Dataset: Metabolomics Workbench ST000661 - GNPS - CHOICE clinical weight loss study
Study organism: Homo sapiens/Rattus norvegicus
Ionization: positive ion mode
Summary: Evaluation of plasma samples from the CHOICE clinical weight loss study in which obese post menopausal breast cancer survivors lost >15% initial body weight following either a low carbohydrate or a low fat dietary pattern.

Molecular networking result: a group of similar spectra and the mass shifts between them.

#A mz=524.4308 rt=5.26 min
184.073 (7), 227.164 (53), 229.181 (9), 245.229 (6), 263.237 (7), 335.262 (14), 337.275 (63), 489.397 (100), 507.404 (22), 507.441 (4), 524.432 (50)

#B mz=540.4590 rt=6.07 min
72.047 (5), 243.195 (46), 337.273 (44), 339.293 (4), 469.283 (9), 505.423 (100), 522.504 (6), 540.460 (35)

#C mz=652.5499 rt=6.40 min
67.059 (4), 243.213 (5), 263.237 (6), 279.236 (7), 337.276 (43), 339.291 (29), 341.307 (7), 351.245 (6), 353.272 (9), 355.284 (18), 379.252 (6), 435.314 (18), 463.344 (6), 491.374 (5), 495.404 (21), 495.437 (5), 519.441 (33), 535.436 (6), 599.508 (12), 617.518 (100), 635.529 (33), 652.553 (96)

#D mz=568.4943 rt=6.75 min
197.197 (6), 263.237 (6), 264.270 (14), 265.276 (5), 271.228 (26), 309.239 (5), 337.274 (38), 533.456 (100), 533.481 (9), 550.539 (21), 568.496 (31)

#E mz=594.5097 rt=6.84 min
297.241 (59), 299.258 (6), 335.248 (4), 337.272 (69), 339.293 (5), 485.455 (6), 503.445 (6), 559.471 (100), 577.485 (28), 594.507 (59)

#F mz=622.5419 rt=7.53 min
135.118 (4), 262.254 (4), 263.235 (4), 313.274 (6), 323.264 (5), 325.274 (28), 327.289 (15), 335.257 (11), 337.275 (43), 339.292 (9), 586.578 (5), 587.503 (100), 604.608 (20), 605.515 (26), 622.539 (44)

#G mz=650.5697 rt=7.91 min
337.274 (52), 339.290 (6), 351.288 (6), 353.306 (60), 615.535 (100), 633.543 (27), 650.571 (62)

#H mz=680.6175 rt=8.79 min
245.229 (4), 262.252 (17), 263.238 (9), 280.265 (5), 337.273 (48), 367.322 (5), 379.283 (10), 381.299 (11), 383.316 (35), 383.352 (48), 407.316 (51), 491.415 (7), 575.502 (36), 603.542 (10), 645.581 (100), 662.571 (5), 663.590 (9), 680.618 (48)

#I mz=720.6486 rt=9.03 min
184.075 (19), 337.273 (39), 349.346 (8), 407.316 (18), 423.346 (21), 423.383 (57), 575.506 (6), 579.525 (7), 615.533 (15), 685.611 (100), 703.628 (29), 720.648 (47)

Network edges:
G = E +C4H8 (56.060)
F = E +C2H4 (28.032)
E = D +C2H2 (26.015)
G = A +C9H18 (126.139)
G = B +C8H14 (110.111)
I = G +C5H10 (70.079)
C = G +O -CH2 (1.980)
I = H +C3H4 (40.031)

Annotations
E: [M+NH4]+ of DG 15:1_18:2, C36H64O5 (rule-based lipid annotation).
G: diacylglycerol; DG 18:2_19:1; C40H72O5; [M+NH4]+.
F: diacylglycerol; DG 35:3; C38H68O5; [M+NH4]+.
D: DG 13:0_18:2, C34H62O5, [M+NH4]+; diacylglycerol by its class-specific fragments. Double-bond positions are not determined.
A: Lipid: DG 10:1_18:2 (C31H54O5, [M+NH4]+).
B: Fragments are those of a diacylglycerol. Mass fits DG 11:0_18:2, C32H58O5, as [M+NH4]+.
I: [M+NH4]+ of DG 18:2_24:1, C45H82O5 (rule-based lipid annotation).
C: Fragment formulas: 635.529 C39H71O6+, 617.518 C39H69O5+, 519.441 C33H59O4+, 495.404 C30H55O5+, 339.291 C21H39O3+, 337.276 C21H37O3+. triacylglycerol; TG 36:2; C39H70O6; [M+NH4]+.
H: DG 18:2_21:0, C42H78O5, [M+NH4]+; diacylglycerol by its class-specific fragments.
